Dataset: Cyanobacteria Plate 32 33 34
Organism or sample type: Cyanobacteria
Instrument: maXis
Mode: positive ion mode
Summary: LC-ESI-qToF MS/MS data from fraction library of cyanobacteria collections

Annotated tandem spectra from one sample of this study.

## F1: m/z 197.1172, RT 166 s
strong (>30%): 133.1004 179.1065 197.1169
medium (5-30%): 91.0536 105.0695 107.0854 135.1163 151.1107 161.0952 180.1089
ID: Composition C11H17O3+; not identified further. Class: Benzofurans. (p = 1.00).
Peaks: 197.1169 C11H17O3+ precursor | 179.1065 C11H15O2+ | 161.0952 C11H13O+ | 151.1107 C10H15O+ | 135.1163 C10H15+ | 133.1004 C10H13+ | 107.0854 C8H11+ | 105.0695 C8H9+ | 91.0536 C7H7+

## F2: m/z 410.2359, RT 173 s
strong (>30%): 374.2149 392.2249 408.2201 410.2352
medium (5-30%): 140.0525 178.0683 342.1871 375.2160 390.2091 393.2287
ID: Ion C22H36NO4S+, likely [M+H]+ of C22H35NO4S; structure open. (p = 0.93).
Peaks: 410.2352 C22H36NO4S+ precursor | 392.2249 C22H34NO3S+ | 374.2149 C22H32NO2S+ | 342.1871 C21H28NOS+ | 178.0683 C10H12NS+ | 140.0525 C7H10NS+

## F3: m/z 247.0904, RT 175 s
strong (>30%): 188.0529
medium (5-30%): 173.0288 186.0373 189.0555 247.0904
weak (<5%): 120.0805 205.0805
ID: Ion C13H15N2OS+, likely [M+H]+ of C13H14N2OS; structure open. (p = 0.98).
Peaks: 247.0904 C13H15N2OS+ precursor | 205.0805 C11H13N2S+ | 188.0529 C11H10NS+ | 186.0373 C11H8NS+
Structure candidates for C13H14N2OS [M+H]+, most likely first: CC(=O)NC(Cc1ccccc1)c1nccs1 (in silico): 18% | something else: 82%

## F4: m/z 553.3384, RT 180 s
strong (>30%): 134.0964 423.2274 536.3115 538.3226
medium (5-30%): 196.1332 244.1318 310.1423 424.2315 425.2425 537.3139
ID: Ion C31H45N4O5+, likely [M+NH4]+ of C31H41N3O5; structure open. Class: Peptidomimetics. (p = 0.96).
Peaks: 536.3115 C31H42N3O5+ | 425.2425 C25H33N2O4+ | 423.2274 C25H31N2O4+ | 196.1332 C11H18NO2+ | 134.0964 C9H12N+

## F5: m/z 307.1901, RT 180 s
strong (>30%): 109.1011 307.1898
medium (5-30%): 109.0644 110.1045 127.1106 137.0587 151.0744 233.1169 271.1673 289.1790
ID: Composition C18H27O4+; not identified further. (p = 0.99).
Peaks: 307.1898 C18H27O4+ precursor | 289.1790 C18H25O3+ | 271.1673 C18H23O2+ | 233.1169 C14H17O3+ | 151.0744 C9H11O2+ | 137.0587 C8H9O2+ | 127.1106 C8H15O+ | 109.1011 C8H13+ | 109.0644 C7H9O+

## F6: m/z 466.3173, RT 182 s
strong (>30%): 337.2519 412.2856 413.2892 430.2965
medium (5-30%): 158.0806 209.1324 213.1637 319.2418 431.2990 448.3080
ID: C26H43NO6, seen as [M+H]+. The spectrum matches glycocholic acid, CC(CCC(O)=NCC(=O)O)C1CCC2C3C(O)CC4CC(O)CCC4(C)C3CC(O)C12C (MSI level 2). Class: Lipids and lipid-like molecules / Steroids and steroid derivatives.
Peaks: 448.3080 C26H42NO5+ | 430.2965 C26H40NO4+ | 412.2856 C26H38NO3+ | 337.2519 C24H33O+ | 319.2418 C24H31+ | 213.1637 C16H21+ | 209.1324 C16H17+ | 158.0806 C7H12NO3+ (piece *C(C)CCC(O)=NCC(=O)O)

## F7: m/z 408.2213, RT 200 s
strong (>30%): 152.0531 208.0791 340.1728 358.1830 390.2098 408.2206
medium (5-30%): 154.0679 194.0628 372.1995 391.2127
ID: Composition C22H34NO4S+; not identified further. (p = 0.91).
Peaks: 408.2206 C22H34NO4S+ precursor | 390.2098 C22H32NO3S+ | 372.1995 C22H30NO2S+ | 358.1830 C21H28NO2S+ | 340.1728 C21H26NOS+ | 208.0791 C11H14NOS+ | 194.0628 C10H12NOS+ | 154.0679 C8H12NS+ | 152.0531 C8H10NS+

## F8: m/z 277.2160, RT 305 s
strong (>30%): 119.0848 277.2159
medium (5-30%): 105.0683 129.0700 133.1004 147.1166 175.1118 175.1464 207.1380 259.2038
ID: Composition C18H29O2+; not identified further. (p = 1.00).
Peaks: 277.2159 C18H29O2+ precursor | 259.2038 C18H27O+ | 207.1380 C13H19O2+ | 175.1118 C12H15O+ | 147.1166 C11H15+ | 133.1004 C10H13+ | 129.0700 C10H9+ | 119.0848 C9H11+

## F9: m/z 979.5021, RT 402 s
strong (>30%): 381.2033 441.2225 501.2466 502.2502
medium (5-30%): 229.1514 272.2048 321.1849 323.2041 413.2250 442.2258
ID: Composition C52H76NaO16+; not identified further. Class: Prenol lipids. (p = 0.96).
Peaks: 323.2041 C15H31O7+ | 321.1849 C22H25O2+

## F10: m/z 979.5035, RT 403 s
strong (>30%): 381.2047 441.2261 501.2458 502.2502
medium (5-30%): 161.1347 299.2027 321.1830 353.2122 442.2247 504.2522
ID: Composition C52H76NaO16+; not identified further. Class: Prenol lipids. (p = 0.96).
Peaks: 353.2122 C23H29O3+

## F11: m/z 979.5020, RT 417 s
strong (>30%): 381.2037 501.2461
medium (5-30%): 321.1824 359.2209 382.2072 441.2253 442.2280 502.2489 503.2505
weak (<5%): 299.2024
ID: Composition C52H76NaO16+; not identified further. Class: Prenol lipids. (p = 0.96).
Peaks: 321.1824 C20H26NaO2+ | 299.2024 C20H27O2+

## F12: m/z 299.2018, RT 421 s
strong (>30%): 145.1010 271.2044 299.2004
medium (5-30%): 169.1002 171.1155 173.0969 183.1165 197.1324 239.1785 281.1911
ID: Composition C20H27O2+; not identified further. (p = 1.00).
Peaks: 299.2004 C20H27O2+ precursor | 281.1911 C20H25O+ | 271.2044 C19H27O+ | 239.1785 C18H23+ | 197.1324 C15H17+ | 183.1165 C14H15+ | 173.0969 C12H13O+ | 169.1002 C13H13+ | 145.1010 C11H13+

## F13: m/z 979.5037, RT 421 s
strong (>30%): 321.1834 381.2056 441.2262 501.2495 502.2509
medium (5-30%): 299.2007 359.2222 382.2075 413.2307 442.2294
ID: Composition C52H76NaO16+; not identified further. Class: Prenol lipids. (p = 0.96).
Peaks: 501.2495 C28H37O8+ | 359.2222 C22H31O4+ | 299.2007 C20H27O2+

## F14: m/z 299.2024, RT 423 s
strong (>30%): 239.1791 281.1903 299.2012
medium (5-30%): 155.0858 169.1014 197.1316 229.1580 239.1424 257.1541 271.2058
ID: Composition C20H27O2+; not identified further. (p = 0.99).
Peaks: 299.2012 C20H27O2+ precursor | 281.1903 C20H25O+ | 271.2058 C19H27O+ | 257.1541 C17H21O2+ | 239.1791 C18H23+ | 239.1424 C17H19O+ | 229.1580 C16H21O+ | 197.1316 C15H17+ | 169.1014 C13H13+ | 155.0858 C12H11+

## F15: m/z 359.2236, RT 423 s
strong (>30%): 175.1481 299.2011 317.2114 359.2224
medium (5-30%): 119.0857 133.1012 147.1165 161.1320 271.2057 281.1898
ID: Composition C22H31O4+; not identified further. (p = 1.00).
Peaks: 359.2224 C22H31O4+ precursor | 317.2114 C20H29O3+ | 299.2011 C20H27O2+ | 281.1898 C20H25O+ | 271.2057 C19H27O+ | 175.1481 C13H19+ | 161.1320 C12H17+ | 147.1165 C11H15+ | 133.1012 C10H13+ | 119.0857 C9H11+

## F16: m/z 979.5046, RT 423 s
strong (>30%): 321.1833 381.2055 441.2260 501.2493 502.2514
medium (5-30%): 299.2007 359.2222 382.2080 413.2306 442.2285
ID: Composition C52H76NaO16+; not identified further. Class: Prenol lipids. (p = 0.96).
Peaks: 501.2493 C28H37O8+ | 359.2222 C22H31O4+ | 299.2007 C20H27O2+

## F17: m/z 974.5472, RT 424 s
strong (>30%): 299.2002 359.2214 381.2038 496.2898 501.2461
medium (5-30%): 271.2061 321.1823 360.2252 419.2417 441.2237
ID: Composition C52H80NO16+; not identified further. Another ion of the same compound would help confirm this. (p = 0.93).
Peaks: 501.2461 C28H37O8+ | 496.2898 C26H42NO8+ | 441.2237 C33H29O+ | 419.2417 C24H35O6+ | 381.2038 C24H29O4+ | 359.2214 C22H31O4+ | 299.2002 C20H27O2+ | 271.2061 C19H27O+

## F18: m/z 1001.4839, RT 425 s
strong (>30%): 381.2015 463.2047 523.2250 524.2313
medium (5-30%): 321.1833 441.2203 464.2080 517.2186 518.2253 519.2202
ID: Not annotated.

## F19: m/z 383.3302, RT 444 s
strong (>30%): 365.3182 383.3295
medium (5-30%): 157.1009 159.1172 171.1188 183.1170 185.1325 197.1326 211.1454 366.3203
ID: Composition C27H43O+; not identified further. Class: Steroids and steroid derivatives. (p = 1.00).
Peaks: 383.3295 C27H43O+ precursor | 365.3182 C27H41+ | 197.1326 C15H17+ | 185.1325 C14H17+ | 183.1170 C14H15+ | 159.1172 C12H15+ | 157.1009 C12H13+
Structure candidates, most likely first: CC(C)CCCC(C)C1CC=C2C3=C(CCC21C)C1(C)CCC(O)CC1=CC3 as [M+H]+: 8% | CC(C)CCCC(C)C1CCC2C3C(O)C=C4CC(O)CCC4(C)C3CC(O)C12C as [M+H-2H2O]+: 6% | something else: 86%

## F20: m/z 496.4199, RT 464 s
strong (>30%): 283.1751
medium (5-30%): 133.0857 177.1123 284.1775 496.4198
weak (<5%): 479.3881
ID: Ion C26H58NO7+, likely [M+NH4]+ of C26H54O7; structure open. (p = 0.96).
Peaks: 496.4198 C26H58NO7+ precursor | 283.1751 C12H27O7+
Structure candidates for C26H54O7 [M+NH4]+, most likely first: 3,6,9,12,15,18-Hexaoxadotriacontan-1-ol, CCCCCCCCCCCCCCOCCOCCOCCOCCOCCOCCO: 28% | CCCCCCCCCCCCC(C)OCCOCCOCCOCCOCCOCCO (in silico): 5% | something else: 67%

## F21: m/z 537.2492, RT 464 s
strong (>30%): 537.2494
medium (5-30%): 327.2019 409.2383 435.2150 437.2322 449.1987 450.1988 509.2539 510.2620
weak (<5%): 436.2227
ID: No confident match or formula.

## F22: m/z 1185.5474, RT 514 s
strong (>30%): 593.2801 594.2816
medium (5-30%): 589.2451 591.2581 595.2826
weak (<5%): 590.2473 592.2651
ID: Unassigned.

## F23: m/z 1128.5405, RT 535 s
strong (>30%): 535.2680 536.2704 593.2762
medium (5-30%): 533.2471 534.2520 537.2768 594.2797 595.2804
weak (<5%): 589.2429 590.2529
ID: Not annotated.

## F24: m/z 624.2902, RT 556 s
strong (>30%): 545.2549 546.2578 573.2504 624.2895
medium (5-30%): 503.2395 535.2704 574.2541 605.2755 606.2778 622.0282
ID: Ion C32H37F3N7O3+; neutral C32H36F3N7O3, RDBE 17; structure open.
Peaks: 624.2895 C32H37F3N7O3+ precursor | 605.2755 C32H34F3N7O2+• | 573.2504 C32H33F2N5O3+•

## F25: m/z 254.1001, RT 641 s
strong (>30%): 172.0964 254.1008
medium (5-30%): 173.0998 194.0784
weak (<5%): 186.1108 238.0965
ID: Ion C10H17NNaO5+, likely [M+Na]+ of C10H17NO5; structure open. Class: Carboxylic acids and derivatives. (p = 0.91).
Peaks: 254.1008 C10H17NNaO5+ precursor | 194.0784 C8H13NNaO3+ | 172.0964 C8H14NO3+
Structure candidates for C10H17NO5 [M+Na]+, most likely first: 2-[acetyl(2-acetyloxyethyl)amino]ethyl acetate, CC(=O)OCCN(CCOC(C)=O)C(C)=O: 42% | (2-acetamido-3-acetyloxybutyl) acetate, CC(=O)NC(COC(C)=O)C(C)OC(C)=O: 4% | CC(=O)OCC(COC(C)=O)N(C)C(C)=O (in silico): 3% | something else: 51%

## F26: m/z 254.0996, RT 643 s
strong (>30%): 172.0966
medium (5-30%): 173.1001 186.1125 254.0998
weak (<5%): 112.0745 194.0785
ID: Ion C10H17NNaO5+, likely [M+Na]+ of C10H17NO5; structure open. Class: Carboxylic acids and derivatives. (p = 0.91).
Peaks: 254.0998 C10H17NNaO5+ precursor | 186.1125 C9H16NO3+ | 172.0966 C8H14NO3+ | 112.0745 C6H10NO+
Structure candidates for C10H17NO5 [M+Na]+, most likely first: 2-[acetyl(2-acetyloxyethyl)amino]ethyl acetate, CC(=O)OCCN(CCOC(C)=O)C(C)=O: 42% | (2-acetamido-3-acetyloxybutyl) acetate, CC(=O)NC(COC(C)=O)C(C)OC(C)=O: 4% | CC(=O)OCC(COC(C)=O)N(C)C(C)=O (in silico): 3% | something else: 51%

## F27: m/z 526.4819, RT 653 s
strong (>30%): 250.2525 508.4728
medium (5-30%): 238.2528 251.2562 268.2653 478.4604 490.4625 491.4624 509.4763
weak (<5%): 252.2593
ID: Composition C32H64NO4+; not identified further. (p = 1.00).
Peaks: 508.4728 C32H62NO3+ | 490.4625 C32H60NO2+ | 478.4604 C31H60NO2+ | 250.2525 C17H32N+ | 238.2528 C16H32N+

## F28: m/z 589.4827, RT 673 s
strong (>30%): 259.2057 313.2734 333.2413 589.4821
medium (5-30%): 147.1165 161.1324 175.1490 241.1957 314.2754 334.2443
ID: Ion C37H65O5+, likely [M+H]+ of C37H64O5; structure open. Class: Glycerolipids. (p = 0.98).
Peaks: 589.4821 C37H65O5+ precursor | 333.2413 C21H33O3+ | 313.2734 C19H37O3+ | 259.2057 C18H27O+ | 241.1957 C18H25+ | 175.1490 C13H19+ | 161.1324 C12H17+ | 147.1165 C11H15+

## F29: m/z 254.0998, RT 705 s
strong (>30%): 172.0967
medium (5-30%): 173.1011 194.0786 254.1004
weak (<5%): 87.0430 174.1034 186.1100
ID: Ion C10H17NNaO5+, likely [M+Na]+ of C10H17NO5; structure open. Class: Carboxylic acids and derivatives. (p = 0.91).
Peaks: 254.1004 C10H17NNaO5+ precursor | 194.0786 C8H13NNaO3+ | 172.0967 C8H14NO3+
Structure candidates for C10H17NO5 [M+Na]+, most likely first: 2-[acetyl(2-acetyloxyethyl)amino]ethyl acetate, CC(=O)OCCN(CCOC(C)=O)C(C)=O: 42% | (2-acetamido-3-acetyloxybutyl) acetate, CC(=O)NC(COC(C)=O)C(C)OC(C)=O: 4% | CC(=O)OCC(COC(C)=O)N(C)C(C)=O (in silico): 3% | something else: 51%

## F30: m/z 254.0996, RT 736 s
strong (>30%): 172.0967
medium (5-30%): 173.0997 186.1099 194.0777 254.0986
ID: Ion C10H17NNaO5+, likely [M+Na]+ of C10H17NO5; structure open. Class: Carboxylic acids and derivatives. (p = 0.91).
Peaks: 254.0986 C10H17NNaO5+ precursor | 194.0777 C8H13NNaO3+ | 172.0967 C8H14NO3+
Structure candidates for C10H17NO5 [M+Na]+, most likely first: 2-[acetyl(2-acetyloxyethyl)amino]ethyl acetate, CC(=O)OCCN(CCOC(C)=O)C(C)=O: 42% | (2-acetamido-3-acetyloxybutyl) acetate, CC(=O)NC(COC(C)=O)C(C)OC(C)=O: 4% | CC(=O)OCC(COC(C)=O)N(C)C(C)=O (in silico): 3% | something else: 51%

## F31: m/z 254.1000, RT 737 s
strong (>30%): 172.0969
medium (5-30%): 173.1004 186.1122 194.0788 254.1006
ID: Ion C10H17NNaO5+, likely [M+Na]+ of C10H17NO5; structure open. Class: Carboxylic acids and derivatives. (p = 0.91).
Peaks: 254.1006 C10H17NNaO5+ precursor | 194.0788 C8H13NNaO3+ | 186.1122 C9H16NO3+ | 172.0969 C8H14NO3+
Structure candidates for C10H17NO5 [M+Na]+, most likely first: 2-[acetyl(2-acetyloxyethyl)amino]ethyl acetate, CC(=O)OCCN(CCOC(C)=O)C(C)=O: 42% | (2-acetamido-3-acetyloxybutyl) acetate, CC(=O)NC(COC(C)=O)C(C)OC(C)=O: 4% | CC(=O)OCC(COC(C)=O)N(C)C(C)=O (in silico): 3% | something else: 51%
